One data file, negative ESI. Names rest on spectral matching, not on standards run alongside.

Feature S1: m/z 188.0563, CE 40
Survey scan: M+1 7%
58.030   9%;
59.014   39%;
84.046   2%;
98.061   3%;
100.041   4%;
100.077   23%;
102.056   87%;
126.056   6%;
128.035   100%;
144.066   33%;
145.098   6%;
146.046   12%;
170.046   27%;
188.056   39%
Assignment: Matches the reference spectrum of N-acetyl-dl-glutamic acid. Formula C7H11NO5, ion [M-H]-, structure N(C(C)=O)C(CCC(=O)O)C(=O)O. Class: Carboxylic acids and derivatives. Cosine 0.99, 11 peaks. RT = 9.2 min.
Peak assignments: m/z 188.056 precursor; m/z 170.046 C7H8NO4-; m/z 146.046 C5H8NO4-; m/z 144.066 C6H10NO3-; m/z 128.035 C5H6NO3- from *CC(NC(C)=O)C(=O)O; m/z 126.056 C6H8NO2-; m/z 102.056 C4H8NO2-; m/z 100.077 C5H10NO-; m/z 100.041 C4H6NO2-; m/z 84.046 C4H6NO-; m/z 59.014 C2H3O2- acetate or sugar cross-ring ion; m/z 58.030 C2H4NO-

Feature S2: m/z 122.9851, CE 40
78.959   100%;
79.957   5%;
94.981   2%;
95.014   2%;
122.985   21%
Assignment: Ion C2H4O4P-, likely [M-H]- of C2H5O4P; structure open. RT = 9.2 min.
Peak assignments: m/z 122.985 precursor; m/z 78.959 O3P-
Ranked candidates for C2H5O4P [M-H]-: phosphonoacetaldehyde, O=CCP(=O)(O)O (0.15); other (0.85)

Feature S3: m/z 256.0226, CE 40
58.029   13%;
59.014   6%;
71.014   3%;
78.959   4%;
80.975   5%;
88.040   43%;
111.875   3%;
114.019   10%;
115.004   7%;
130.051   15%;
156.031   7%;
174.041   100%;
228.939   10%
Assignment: Best ion formula, uncertain: C6H11NO8P-. RT = 9.2 min.
Peak assignments: m/z 174.041 C6H8NO5-; m/z 156.031 C6H6NO4-; m/z 130.051 C5H8NO3-; m/z 115.004 C4H3O4-; m/z 114.019 C4H4NO3-; m/z 88.040 C3H6NO2-; m/z 80.975 H2O3P-; m/z 59.014 C2H3O2-; m/z 58.029 C2H4NO-

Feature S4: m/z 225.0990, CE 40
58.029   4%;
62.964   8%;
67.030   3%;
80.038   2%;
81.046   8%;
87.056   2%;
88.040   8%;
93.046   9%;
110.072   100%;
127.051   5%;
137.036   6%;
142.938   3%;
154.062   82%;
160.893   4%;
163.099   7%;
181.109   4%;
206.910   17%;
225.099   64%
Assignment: Ion C9H13N4O3-, likely [M-H]- of C9H14N4O3; structure open. Class: Carboxylic acids and derivatives. RT = 9.3 min.
Peak assignments: m/z 225.099 precursor; m/z 181.109 C8H13N4O-; m/z 163.099 C8H11N4-; m/z 154.062 C6H8N3O2-; m/z 137.036 C6H5N2O2-; m/z 127.051 C5H7N2O2-; m/z 110.072 C5H8N3-; m/z 93.046 C5H5N2-; m/z 88.040 C3H6NO2-; m/z 81.046 C4H5N2-
Ranked candidates for C9H14N4O3 [M-H]-: Alanylhistidine, CC(N)C(=O)NC(Cc1cnc[nH]1)C(=O)O (0.42); Carnosine, NCCC(=O)NC(Cc1cnc[nH]1)C(=O)O (0.34); other (0.24)

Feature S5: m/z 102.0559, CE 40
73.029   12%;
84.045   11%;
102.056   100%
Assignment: The ion is C4H8NO2-. May be an in-source fragment. RT = 9.3 min.
Peak assignments: m/z 102.056 precursor; m/z 84.045 C4H6NO-; m/z 73.029 C3H5O2-

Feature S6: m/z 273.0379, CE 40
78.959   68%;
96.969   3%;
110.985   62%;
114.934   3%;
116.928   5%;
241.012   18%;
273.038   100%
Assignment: Ion C7H14O9P-, likely [M-H]- of C7H15O9P; structure open. RT = 9.3 min.
Peak assignments: m/z 273.038 precursor; m/z 241.012 C6H10O8P-; m/z 110.985 CH4O4P-; m/z 96.969 H2O4P-; m/z 78.959 O3P-
Ranked candidates for C7H15O9P [M-H]-: COP(=O)(O)OC1C(O)C(O)C(O)C(O)C1O (0.47); COP(=O)(O)OC1OC(CO)C(O)C(O)C1O (0.13); COP(=O)(O)OCC1OC(O)C(O)C(O)C1O (0.04); other (0.36)

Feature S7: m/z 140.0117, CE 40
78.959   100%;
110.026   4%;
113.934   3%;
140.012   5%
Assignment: Ion C2H7NO4P-, likely [M-H]- of C2H8NO4P; structure open. RT = 9.3 min.
Peak assignments: m/z 140.012 precursor; m/z 78.959 O3P-

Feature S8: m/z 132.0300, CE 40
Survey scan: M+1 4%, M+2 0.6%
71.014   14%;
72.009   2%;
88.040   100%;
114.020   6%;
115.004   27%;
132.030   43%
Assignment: The ion is C4H6NO4-. Class: Carboxylic acids and derivatives. RT = 9.4 min.
Peak assignments: m/z 132.030 precursor; m/z 115.004 C4H3O4-; m/z 114.020 C4H4NO3-; m/z 88.040 C3H6NO2-; m/z 71.014 C3H3O2-

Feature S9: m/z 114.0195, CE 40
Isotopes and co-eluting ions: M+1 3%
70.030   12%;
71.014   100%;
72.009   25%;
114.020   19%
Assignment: The ion is C4H4NO3-. RT = 9.4 min.
Peak assignments: m/z 114.020 precursor; m/z 72.009 C2H2NO2-; m/z 71.014 C3H3O2-; m/z 70.030 C3H4NO-

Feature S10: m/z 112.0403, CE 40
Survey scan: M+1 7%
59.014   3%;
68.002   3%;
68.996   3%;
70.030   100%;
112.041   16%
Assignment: The ion is C5H6NO2-. RT = 9.4 min.
Peak assignments: m/z 112.041 precursor; m/z 70.030 C3H4NO-

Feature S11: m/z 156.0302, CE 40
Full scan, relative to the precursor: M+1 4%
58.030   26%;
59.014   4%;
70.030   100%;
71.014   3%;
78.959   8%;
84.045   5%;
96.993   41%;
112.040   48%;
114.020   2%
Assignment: The ion is C6H6NO4-. RT = 9.4 min.
Peak assignments: m/z 112.040 C5H6NO2-; m/z 96.993 C4HO3-; m/z 84.045 C4H6NO-; m/z 70.030 C3H4NO-; m/z 59.014 C2H3O2-; m/z 58.030 C2H4NO-

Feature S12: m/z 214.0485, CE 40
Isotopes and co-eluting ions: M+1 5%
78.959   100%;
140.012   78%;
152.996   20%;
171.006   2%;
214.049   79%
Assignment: The ion is C5H13NO6P-. Class: Glycerophospholipids. RT = 9.4 min.
Peak assignments: m/z 214.049 precursor; m/z 152.996 C3H6O5P-; m/z 140.012 C2H7NO4P-; m/z 78.959 O3P-

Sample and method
Instrument: Thermo Q Exactive HF-X Orbitrap
Preparation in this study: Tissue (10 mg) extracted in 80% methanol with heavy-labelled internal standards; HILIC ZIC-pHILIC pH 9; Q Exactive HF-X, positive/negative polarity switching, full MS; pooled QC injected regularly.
Method: data-dependent MS/MS, negative mode
Run type: pooled QC
Sample: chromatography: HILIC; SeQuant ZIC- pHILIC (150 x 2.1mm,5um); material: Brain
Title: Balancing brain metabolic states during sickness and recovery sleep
